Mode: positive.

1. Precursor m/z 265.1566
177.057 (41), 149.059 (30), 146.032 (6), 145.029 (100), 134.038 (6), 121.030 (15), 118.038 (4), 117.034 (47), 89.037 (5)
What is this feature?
[M+H]+, C14H20N2O3, COc1cc(C=CC(=O)NCCCCN)ccc1O, Feruloylputrescine [level 2]. Compound class: Phenylpropanoids and polyketides > Cinnamic acids and derivatives. tR 62 s.
Peak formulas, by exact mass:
  177.057 C10H9O3+ feruloyl acylium
  149.059 C9H9O2+ (*C=Cc1ccc(O)c(OC)c1)
  145.029 C9H5O2+ loss of C5H16N2O
  117.034 C8H5O+ loss of C6H16N2O2
  89.037 C7H5+ loss of C7H16N2O3

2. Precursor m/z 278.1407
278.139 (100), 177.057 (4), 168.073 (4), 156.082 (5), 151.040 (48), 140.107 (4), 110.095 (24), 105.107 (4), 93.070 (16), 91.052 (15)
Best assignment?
Level 3: C15H19NO4 | [M+H]+ | Convolidine or isomer | COc1cc(C(=O)OC2CC3CCC(C2)N3)ccc1O. Compound class: Benzene and substituted derivatives. tR 83 s.
Peak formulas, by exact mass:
  278.139 precursor
  151.040 C8H7O3+ loss of C7H13NO
  110.095 C7H12N+ loss of C8H8O4
  93.070 C7H9+ loss of C8H11NO4

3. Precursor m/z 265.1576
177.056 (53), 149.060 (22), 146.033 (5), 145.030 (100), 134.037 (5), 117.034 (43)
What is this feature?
C14H20N2O3, seen as [M+H]+; assigned to Feruloylputrescine, COc1cc(C=CC(=O)NCCCCN)ccc1O. tR 89 s.
Ranked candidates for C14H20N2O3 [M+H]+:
  Feruloylputrescine, COc1cc(C=CC(=O)NCCCCN)ccc1O: 0.96
  something else: 0.04
Peak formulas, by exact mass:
  177.056 C10H9O3+ feruloyl acylium
  149.060 C9H9O2+ (*C=Cc1ccc(O)c(OC)c1)
  145.030 C9H5O2+ loss of C5H16N2O
  117.034 C8H5O+ loss of C6H16N2O2

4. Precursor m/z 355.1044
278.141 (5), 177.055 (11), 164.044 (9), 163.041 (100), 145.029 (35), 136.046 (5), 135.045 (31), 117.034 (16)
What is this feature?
Level 2: Chlorogenic Acid | C16H18O9 | [M+H]+ | O=C(C=Cc1ccc(O)c(O)c1)OC1CC(O)(C(=O)O)CC(O)C1O Alternative with the same formula: Cryptochlorogenic acid (O=C(C=Cc1ccc(O)c(O)c1)OC1C(O)CC(O)(C(=O)O)CC1O). Class: Organic oxygen compounds > Organooxygen compounds. tR 94 s.
Peak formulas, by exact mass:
  163.041 C9H7O3+ loss of C7H12O6
  145.029 C9H5O2+
  135.045 C8H7O2+
  117.034 C8H5O+

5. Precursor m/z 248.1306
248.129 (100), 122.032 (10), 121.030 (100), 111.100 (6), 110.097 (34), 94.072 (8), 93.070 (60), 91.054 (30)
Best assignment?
C14H18NO3+; most likely C14H17NO3 as [M+H]+. No structure assigned. tR 95 s.
Ranked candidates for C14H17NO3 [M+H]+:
  [(1S,5R)-8-azabicyclo[3.2.1]octan-3-yl] 4-hydroxybenzoate, O=C(OC1CC2CCC(C1)N2)c1ccc(O)cc1 (in silico): 0.10
  O=C(OC1CC2CCC(C1)N2)c1cccc(O)c1 (in silico): 0.06
  O=C(OC1CC2CCC(C1)N2)c1ccccc1O (in silico): 0.03
  something else: 0.81
Peak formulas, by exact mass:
  248.129 precursor
  121.030 C7H5O2+ loss of C7H13NO
  110.097 C7H12N+ loss of C7H6O3
  93.070 C7H9+ loss of C7H9NO3
  91.054 C7H7+ loss of C7H11NO3

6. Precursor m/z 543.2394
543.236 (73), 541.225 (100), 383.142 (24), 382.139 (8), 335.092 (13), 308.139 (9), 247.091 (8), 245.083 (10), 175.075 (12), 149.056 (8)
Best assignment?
No annotation. tR 109 s.

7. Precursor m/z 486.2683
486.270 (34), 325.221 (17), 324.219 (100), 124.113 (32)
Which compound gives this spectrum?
The ion is C24H40NO9+. tR 128 s.
Peak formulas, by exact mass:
  486.270 precursor
  324.219 C18H30NO4+ loss of C6H10O5
  124.113 C8H14N+

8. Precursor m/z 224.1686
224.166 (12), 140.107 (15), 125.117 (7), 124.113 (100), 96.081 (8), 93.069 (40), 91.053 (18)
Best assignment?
Not annotated. tR 131 s.

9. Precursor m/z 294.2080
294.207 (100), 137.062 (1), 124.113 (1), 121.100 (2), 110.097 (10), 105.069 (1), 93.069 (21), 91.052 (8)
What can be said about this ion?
Unknown. tR 138 s.

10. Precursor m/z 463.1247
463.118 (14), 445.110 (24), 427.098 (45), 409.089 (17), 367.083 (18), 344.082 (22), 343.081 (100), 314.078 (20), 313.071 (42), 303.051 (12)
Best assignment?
The ion is C22H23O11+. Likely class: Flavonoids. tR 139 s.
Peak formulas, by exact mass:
  445.110 C22H21O10+ loss of H2O
  409.089 C22H17O8+ loss of 3 H2O
  367.083 C20H15O7+ loss of C2H8O4
  343.081 C18H15O7+ loss of C4H8O4
  313.071 C17H13O6+ loss of C5H10O5
  303.051 C15H11O7+ loss of C7H12O4

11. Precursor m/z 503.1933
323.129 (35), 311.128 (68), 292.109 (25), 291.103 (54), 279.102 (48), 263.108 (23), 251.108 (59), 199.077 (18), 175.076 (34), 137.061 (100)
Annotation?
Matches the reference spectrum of Dehydrodiconiferyl alcohol 4-O-beta-D-glucopyranoside. Formula C26H32O11, ion [M+H-H2O]+, structure COc1cc(C2Oc3c(OC)cc(C=CCO)cc3C2CO)ccc1OC1OC(CO)C(O)C(O)C1O. A positional isomer or stereoisomer could give the same spectrum. Class: Phenylpropanoids and polyketides > 2-arylbenzofuran flavonoids. tR 146 s.
Peak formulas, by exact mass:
  323.129 C20H19O4+ loss of C6H12O6
  311.128 C19H19O4+ loss of C7H12O6
  291.103 C19H15O3+
  279.102 C18H15O3+
  263.108 C18H15O2+
  251.108 C17H15O2+
  199.077 C13H11O2+
  175.076 C11H11O2+
  137.061 C8H9O2+

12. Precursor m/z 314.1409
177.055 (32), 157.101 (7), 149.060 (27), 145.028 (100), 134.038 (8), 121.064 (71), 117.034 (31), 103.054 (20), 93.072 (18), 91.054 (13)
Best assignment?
Level 3: C18H19NO4 | [M+H]+ | feruloyltyramine or isomer | COc1cc(C=CC(=O)NCCc2ccc(O)cc2)ccc1O. tR 172 s.
Peak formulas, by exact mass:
  177.055 C10H9O3+ loss of C8H11NO
  149.060 C9H9O2+ loss of C9H11NO2
  145.028 C9H5O2+ loss of C9H15NO2
  121.064 C8H9O+ loss of C10H11NO3
  117.034 C8H5O+ loss of C10H15NO3
  103.054 C8H7+
  93.072 C7H9+
  91.054 C7H7+

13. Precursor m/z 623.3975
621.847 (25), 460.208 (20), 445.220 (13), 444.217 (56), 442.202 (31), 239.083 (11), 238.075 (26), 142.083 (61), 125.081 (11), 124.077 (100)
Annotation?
Unknown. tR 189 s.

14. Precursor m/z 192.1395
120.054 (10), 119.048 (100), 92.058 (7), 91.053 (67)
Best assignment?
The ion is C12H18NO+. Likely class: Benzene and substituted derivatives. tR 213 s.
Peak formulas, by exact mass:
  119.048 C8H7O+ loss of C4H11N
  91.053 C7H7+ loss of C5H11NO

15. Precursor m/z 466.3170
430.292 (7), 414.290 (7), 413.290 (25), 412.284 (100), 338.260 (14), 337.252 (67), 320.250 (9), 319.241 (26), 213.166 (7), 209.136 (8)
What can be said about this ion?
Tentative: glycocholic acid (C26H43NO6, [M+H]+), C1(C(C)CCC(=O)NCC(=O)O)CCC2C3C(O)CC4CC(O)CCC4(C)C3CC(O)C12C, or a close isomer. Class: Lipids and lipid-like molecules > Steroids and steroid derivatives. tR 216 s.
Peak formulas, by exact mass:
  430.292 C26H40NO4+ loss of 2 H2O
  412.284 C26H38NO3+ loss of 3 H2O
  337.252 C24H33O+ loss of C2H11NO5
  319.241 C24H31+ loss of C2H13NO6
  213.166 C16H21+

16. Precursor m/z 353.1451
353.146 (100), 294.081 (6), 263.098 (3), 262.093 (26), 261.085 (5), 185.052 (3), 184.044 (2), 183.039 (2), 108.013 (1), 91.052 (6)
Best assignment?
C25H22P, seen as [M]+; assigned to Benzyltriphenylphosphonium, c1ccc(C[P+](c2ccccc2)(c2ccccc2)c2ccccc2)cc1. Likely class: Benzene and substituted derivatives. tR 228 s.
Ranked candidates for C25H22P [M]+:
  Benzyltriphenylphosphonium, c1ccc(C[P+](c2ccccc2)(c2ccccc2)c2ccccc2)cc1: 0.91
  something else: 0.09
Peak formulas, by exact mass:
  353.146 precursor
  261.085 C18H14P+ loss of C7H8
  185.052 C12H10P+ loss of C13H12

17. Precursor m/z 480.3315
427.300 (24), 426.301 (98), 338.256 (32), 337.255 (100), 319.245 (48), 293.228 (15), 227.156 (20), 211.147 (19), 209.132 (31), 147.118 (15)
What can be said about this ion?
Tentative: Ala-CA (C27H45NO6, [M+H]+), CC(NC(=O)CCC(C)C1CCC2C3C(O)CC4CC(O)CCC4(C)C3CC(O)C12C)C(=O)O, or a close isomer. tR 232 s.
Peak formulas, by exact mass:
  426.301 C27H40NO3+ loss of 3 H2O
  338.256 C16H36NO6+ loss of C11H10
  211.147 C16H19+
  209.132 C16H17+
  147.118 C11H15+

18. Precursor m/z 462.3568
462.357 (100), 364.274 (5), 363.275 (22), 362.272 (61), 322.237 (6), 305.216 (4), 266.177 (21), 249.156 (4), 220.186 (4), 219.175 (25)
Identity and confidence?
C28H48NO4+; most likely C28H47NO4 as [M+H]+. No structure assigned. tR 250 s.
Ranked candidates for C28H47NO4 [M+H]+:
  CC(C)(C)c1cc(CCC(=O)OCCN2C(C)(C)CC(O)CC2(C)C)cc(C(C)(C)C)c1O (in silico): 0.21
  CC(C)(C)c1cc(CCC(=O)OC2CC(C)(C)N(CCO)C(C)(C)C2)cc(C(C)(C)C)c1O: 0.04
  CCCCc1cc(CCC(=O)OCCN2C(C)(C)CC(O)CC2(C)C)cc(CCCC)c1O: 0.04
  something else: 0.71
Peak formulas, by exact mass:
  462.357 precursor
  362.272 C22H36NO3+ loss of C6H12O
  322.237 C19H32NO3+ loss of C9H16O
  266.177 C15H24NO3+ loss of C13H24O
  219.175 C15H23O+

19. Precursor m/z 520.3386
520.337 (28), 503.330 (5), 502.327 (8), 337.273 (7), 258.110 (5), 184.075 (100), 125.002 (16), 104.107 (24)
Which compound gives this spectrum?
Fragments are those of a lysophosphatidylcholine. Mass fits LPC 18:2, C26H50NO7P, as [M+H]+. tR 301 s.
Peak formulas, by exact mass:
  520.337 precursor
  502.327 C26H49NO6P+ loss of H2O
  337.273 C21H37O3+ loss of C5H14NO4P
  125.002 C2H6O4P+
  104.107 C5H14NO+

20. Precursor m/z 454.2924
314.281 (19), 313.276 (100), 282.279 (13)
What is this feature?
Fragments are those of a lysophosphatidylethanolamine. Mass fits LPE 16:0, C21H44NO7P, as [M+H]+. tR 310 s.
Peak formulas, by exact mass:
  313.276 C19H37O3+ loss of C2H8NO4P
  282.279 C18H36NO+ loss of C3H9O6P

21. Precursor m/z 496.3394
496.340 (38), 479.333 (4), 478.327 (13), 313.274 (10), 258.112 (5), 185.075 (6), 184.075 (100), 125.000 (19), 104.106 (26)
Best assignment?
[M+H]+ of LPC 16:0, C24H50NO7P (rule-based lipid annotation). The spectrum gives chain length, not branching or attachment site. tR 313 s.
Peak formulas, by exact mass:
  496.340 precursor
  478.327 C24H49NO6P+ loss of H2O
  313.274 C19H37O3+ loss of C5H14NO4P
  125.000 C2H6O4P+
  104.106 C5H14NO+

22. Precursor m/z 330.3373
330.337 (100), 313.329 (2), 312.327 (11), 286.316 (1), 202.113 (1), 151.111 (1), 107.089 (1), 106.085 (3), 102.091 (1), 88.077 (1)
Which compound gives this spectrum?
The ion is C20H44NO2+. Likely class: Fatty Acyls. tR 319 s.
Peak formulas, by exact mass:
  330.337 precursor
  312.327 C20H42NO+ loss of H2O

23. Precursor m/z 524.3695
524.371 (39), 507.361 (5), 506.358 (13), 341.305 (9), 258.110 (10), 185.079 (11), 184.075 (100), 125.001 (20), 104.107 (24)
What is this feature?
Level 3: LPC 18:0 | C26H54NO7P | [M+H]+. tR 353 s.
Peak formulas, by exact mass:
  524.371 precursor
  506.358 C26H53NO6P+ loss of H2O
  341.305 C21H41O3+ loss of C5H14NO4P
  258.110 C8H21NO6P+
  125.001 C2H6O4P+
  104.107 C5H14NO+

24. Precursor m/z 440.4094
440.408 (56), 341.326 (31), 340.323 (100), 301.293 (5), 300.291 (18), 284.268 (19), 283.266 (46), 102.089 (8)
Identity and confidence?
C27H54NO3+; most likely C27H53NO3 as [M+H]+. No structure assigned. Likely class: Fatty Acyls. tR 358 s.
Ranked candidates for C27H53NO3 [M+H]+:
  CCCCCCCCCCCCCCCC(=O)OCCN1C(C)(C)CC(O)CC1(C)C (in silico): 0.21
  something else: 0.79
Peak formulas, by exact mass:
  440.408 precursor
  340.323 C21H42NO2+ loss of C6H12O
  300.291 C18H38NO2+ loss of C9H16O
  283.266 C18H35O2+ loss of C9H19NO

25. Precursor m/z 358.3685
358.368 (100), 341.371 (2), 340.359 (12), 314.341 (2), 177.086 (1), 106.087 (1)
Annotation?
The ion is C22H48NO2+. tR 359 s.
Peak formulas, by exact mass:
  358.368 precursor
  340.359 C22H46NO+ loss of H2O
  314.341 C20H44NO+ loss of C2H4O
  106.087 C4H12NO2+

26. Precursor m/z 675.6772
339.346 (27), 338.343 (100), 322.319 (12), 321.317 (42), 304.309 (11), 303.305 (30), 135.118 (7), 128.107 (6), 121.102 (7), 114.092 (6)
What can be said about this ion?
The ion is C44H87N2O2+. Likely class: Fatty Acyls. tR 480 s.
Peak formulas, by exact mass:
  338.343 C22H44NO+
  321.317 C22H41O+
  135.118 C10H15+
  128.107 C7H14NO+
  121.102 C9H13+
  114.092 C6H12NO+

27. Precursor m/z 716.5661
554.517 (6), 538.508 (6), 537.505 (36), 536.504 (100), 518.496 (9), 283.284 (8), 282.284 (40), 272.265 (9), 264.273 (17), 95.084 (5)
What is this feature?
C40H78NO9+; most likely C40H77NO9 as [M+H]+. No structure assigned. Likely class: Sphingolipids. tR 497 s.
Peak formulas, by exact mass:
  554.517 C34H68NO4+ loss of C6H10O5
  536.504 C34H66NO3+ loss of C6H12O6
  518.496 C34H64NO2+ loss of C6H14O7
  95.084 C7H11+

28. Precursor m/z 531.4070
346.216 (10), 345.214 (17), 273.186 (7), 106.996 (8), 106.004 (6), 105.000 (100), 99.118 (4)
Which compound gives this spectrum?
C30H59O5S+; most likely C30H58O5S as [M+H]+. No structure assigned. tR 515 s.
Ranked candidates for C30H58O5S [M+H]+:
  Didodecyl 3,3'-sulphinylbispropionate, CCCCCCCCCCCCOC(=O)CC[S+]([O-])CCC(=O)OCCCCCCCCCCCC: 0.44
  CCCCCCCCCCCCOC(=O)CCSCCC(=O)OCCCCCCC(O)CCCCC: 0.04
  CCCCCCCCCCCCOC(=O)CCSCC(O)C(=O)OCCCCCCCCCCCC: 0.03
  CCCCCCCCCCCCOC(=O)CCSCCC(=O)OCCCCCCCCCCCCO (in silico): 0.03
  something else: 0.46
Peak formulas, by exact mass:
  345.214 C18H33O4S+ loss of C12H26O
  105.000 C3H5O2S+
  99.118 C7H15+

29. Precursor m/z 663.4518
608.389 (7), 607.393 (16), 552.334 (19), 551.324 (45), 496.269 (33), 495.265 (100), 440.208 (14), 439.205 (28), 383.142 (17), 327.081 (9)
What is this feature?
[M+H]+ of Tris(2,4-di-tert-butylphenyl)phosphate (C42H63O4P); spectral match. CC(C)(C)c1ccc(OP(=O)(Oc2ccc(C(C)(C)C)cc2C(C)(C)C)Oc2ccc(C(C)(C)C)cc2C(C)(C)C)c(C(C)(C)C)c1. tR 565 s.
Peak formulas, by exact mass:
  607.393 C38H56O4P+ loss of C4H8
  551.324 C34H48O4P+ loss of C8H16
  495.265 C30H40O4P+ loss of C12H24
  439.205 C26H32O4P+
  383.142 C22H24O4P+

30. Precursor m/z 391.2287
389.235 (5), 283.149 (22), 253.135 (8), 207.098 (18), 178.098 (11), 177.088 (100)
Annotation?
C15H30N6O6, seen as [M+H]+; assigned to Hexa(methoxymethyl)melamine, COCN(COC)c1nc(N(COC)COC)nc(N(COC)COC)n1. Likely class: Organonitrogen compounds. tR 627 s.
Ranked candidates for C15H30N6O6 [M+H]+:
  Hexa(methoxymethyl)melamine, COCN(COC)c1nc(N(COC)COC)nc(N(COC)COC)n1: 0.92
  something else: 0.08
Peak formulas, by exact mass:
  178.098 C9H12N3O+

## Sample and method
The study covers: Solanum lycopersicum, Capsicum annuum, Solanum umbelliferum
MS platform: micrOTOF-Q II
Study design: Untargeted LC-MS/MS metabolomics of dissected aerial tissues of nightshade plants (tomato, pepper, bluewitch nightshade) to map metabolite distribution across plant parts for 3D ion maps. Tissue types such as leaf, stem, flower and fruit are compared.
Sample metadata: material: stem; extract: ethyl acetate:methanol:water 2:2:1
Dataset: 3D Nightshades MTQ
